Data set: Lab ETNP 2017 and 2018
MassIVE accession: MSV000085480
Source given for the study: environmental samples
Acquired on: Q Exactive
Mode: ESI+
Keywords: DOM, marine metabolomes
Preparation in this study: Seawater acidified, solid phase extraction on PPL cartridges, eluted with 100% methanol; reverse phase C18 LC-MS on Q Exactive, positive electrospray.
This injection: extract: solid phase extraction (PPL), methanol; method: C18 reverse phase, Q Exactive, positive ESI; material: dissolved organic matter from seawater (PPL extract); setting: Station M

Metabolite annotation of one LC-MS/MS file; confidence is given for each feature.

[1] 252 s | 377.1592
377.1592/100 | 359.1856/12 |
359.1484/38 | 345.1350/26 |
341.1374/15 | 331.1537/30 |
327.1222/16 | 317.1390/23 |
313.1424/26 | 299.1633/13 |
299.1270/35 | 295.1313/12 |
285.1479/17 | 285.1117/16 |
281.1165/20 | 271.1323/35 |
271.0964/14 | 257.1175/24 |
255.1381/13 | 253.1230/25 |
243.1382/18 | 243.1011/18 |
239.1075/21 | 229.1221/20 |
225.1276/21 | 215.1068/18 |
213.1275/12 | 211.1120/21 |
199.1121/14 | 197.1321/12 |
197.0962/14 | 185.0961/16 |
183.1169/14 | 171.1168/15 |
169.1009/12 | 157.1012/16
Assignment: Composition C20H25O7+; not identified further.

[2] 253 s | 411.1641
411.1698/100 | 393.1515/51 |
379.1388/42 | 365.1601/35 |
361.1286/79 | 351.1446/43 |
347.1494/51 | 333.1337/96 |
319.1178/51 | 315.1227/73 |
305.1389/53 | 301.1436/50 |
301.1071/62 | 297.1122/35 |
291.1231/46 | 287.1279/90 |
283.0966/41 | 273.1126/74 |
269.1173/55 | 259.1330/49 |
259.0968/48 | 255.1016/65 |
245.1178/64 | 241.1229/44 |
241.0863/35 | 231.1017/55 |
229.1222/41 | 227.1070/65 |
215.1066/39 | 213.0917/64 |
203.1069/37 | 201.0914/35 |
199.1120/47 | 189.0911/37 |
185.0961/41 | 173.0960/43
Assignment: No annotation.

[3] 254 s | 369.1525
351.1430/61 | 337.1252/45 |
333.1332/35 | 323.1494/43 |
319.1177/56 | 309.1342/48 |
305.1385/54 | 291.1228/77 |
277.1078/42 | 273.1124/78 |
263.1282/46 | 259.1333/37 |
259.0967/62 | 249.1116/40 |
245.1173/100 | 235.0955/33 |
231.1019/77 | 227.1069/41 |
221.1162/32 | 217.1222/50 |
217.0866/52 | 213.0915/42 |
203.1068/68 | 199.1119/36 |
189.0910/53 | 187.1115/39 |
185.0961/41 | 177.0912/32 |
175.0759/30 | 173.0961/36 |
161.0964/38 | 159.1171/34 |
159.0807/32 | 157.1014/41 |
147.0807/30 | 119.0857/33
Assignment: Composition C18H25O8+; not identified further. Another ion of the same compound would help confirm this.

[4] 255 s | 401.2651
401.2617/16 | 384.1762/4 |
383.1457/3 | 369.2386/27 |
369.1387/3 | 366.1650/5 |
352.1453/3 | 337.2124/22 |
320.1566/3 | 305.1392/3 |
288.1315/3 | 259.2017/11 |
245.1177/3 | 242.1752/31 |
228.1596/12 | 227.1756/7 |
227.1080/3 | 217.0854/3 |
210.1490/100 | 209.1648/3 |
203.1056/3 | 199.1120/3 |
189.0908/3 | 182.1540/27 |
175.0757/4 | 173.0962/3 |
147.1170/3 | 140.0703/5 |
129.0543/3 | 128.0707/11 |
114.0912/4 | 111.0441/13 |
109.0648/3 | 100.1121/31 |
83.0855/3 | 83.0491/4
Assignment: C20H37N2O6+; most likely C20H36N2O6 as [M+H]+. No structure assigned. Likely class: Fatty Acyls.
Ranked candidates for C20H36N2O6 [M+H]+: COC(=O)CCCCC(=O)NCCCCCCNC(=O)CCCCC(=O)OC: 0.24; O=C(O)CCCCCC(=O)NCCCCCCNC(=O)CCCCCC(=O)O: 0.03; not listed: 0.73

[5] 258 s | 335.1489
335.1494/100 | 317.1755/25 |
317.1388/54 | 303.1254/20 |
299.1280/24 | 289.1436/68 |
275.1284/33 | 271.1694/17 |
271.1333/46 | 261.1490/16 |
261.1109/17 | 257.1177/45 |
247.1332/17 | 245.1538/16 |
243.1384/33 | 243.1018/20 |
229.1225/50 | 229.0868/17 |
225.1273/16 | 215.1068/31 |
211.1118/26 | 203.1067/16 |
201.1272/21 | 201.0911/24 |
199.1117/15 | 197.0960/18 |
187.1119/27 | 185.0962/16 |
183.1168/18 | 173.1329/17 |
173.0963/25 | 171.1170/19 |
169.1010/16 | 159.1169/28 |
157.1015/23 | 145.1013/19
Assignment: Fragment formulas: 317.1388 C18H21O5+, 289.1436 C17H21O4+, 271.1333 C17H19O3+, 229.1225 C15H17O2+. Composition C18H23O6+; not identified further.

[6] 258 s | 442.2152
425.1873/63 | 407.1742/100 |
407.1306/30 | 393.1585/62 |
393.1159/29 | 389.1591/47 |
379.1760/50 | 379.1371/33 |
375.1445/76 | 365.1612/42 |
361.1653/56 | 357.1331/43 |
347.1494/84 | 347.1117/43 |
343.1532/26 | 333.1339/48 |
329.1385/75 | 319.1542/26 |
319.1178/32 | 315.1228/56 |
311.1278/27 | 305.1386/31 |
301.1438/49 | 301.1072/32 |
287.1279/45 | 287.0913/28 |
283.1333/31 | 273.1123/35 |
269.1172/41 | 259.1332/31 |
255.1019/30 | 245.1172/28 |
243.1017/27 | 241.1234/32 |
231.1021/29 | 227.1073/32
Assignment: Not annotated.

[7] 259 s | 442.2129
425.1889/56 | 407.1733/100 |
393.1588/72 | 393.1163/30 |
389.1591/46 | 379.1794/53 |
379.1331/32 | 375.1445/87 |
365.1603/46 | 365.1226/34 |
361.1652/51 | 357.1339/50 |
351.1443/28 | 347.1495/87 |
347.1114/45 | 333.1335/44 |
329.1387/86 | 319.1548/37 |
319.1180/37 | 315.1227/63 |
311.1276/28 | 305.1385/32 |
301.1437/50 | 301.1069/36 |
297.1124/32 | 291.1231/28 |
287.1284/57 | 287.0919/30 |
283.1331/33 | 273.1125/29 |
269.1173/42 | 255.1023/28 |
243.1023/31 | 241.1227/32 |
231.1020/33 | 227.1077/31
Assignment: Unknown.

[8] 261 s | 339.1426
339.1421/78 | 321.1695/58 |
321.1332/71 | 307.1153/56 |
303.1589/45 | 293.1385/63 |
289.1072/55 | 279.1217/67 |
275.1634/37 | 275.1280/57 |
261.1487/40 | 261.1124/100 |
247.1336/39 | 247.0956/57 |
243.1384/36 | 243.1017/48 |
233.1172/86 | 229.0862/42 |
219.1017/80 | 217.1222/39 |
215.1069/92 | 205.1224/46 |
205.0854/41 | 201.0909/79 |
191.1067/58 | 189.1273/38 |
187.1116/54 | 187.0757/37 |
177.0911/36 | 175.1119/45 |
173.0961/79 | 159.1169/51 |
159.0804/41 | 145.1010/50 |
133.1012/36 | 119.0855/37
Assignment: Fragment formulas: 261.1124 C15H17O4+, 233.1172 C14H17O3+, 215.1069 C14H15O2+. C17H23O7+; most likely C17H22O7 as [M+H]+. No structure assigned.

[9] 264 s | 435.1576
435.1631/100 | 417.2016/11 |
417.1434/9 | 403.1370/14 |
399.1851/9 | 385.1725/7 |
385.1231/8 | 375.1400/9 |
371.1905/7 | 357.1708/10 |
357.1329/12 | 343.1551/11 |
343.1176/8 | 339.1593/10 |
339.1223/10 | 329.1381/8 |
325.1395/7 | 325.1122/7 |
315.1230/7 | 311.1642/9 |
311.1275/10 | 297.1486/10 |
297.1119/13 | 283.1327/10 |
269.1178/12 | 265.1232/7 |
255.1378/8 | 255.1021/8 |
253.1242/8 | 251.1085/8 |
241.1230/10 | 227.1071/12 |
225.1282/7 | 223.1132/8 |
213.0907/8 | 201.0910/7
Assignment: Not annotated.

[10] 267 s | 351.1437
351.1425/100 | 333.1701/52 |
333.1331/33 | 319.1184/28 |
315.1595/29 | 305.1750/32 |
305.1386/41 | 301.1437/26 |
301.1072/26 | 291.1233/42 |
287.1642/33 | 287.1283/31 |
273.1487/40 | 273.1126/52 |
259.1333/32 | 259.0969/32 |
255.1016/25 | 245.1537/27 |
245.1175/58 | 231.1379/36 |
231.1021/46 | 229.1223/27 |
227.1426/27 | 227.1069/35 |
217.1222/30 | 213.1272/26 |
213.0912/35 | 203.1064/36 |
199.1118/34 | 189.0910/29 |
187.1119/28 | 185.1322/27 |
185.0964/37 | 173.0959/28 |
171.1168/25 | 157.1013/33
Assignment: Composition C18H23O7+; not identified further.

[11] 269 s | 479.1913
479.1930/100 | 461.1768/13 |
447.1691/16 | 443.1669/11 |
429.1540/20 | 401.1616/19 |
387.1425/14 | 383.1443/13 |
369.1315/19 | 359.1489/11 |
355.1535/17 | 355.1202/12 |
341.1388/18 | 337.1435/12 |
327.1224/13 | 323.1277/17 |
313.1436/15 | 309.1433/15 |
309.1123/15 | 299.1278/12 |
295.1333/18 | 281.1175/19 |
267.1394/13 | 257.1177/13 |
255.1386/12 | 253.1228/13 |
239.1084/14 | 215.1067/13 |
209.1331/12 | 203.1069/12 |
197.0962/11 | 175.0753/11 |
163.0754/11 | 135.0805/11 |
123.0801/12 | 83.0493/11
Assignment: Composition C24H31O10+; not identified further.

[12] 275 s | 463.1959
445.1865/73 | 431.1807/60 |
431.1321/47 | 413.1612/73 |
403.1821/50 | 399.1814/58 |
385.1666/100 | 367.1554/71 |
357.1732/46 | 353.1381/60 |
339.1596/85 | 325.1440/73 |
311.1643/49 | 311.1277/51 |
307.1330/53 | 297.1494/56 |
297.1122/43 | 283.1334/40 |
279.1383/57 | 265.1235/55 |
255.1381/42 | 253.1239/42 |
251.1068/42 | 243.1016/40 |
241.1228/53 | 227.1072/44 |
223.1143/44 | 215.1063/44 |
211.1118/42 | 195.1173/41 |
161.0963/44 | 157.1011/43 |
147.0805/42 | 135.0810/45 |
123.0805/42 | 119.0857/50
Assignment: Composition C24H31O9+; not identified further.
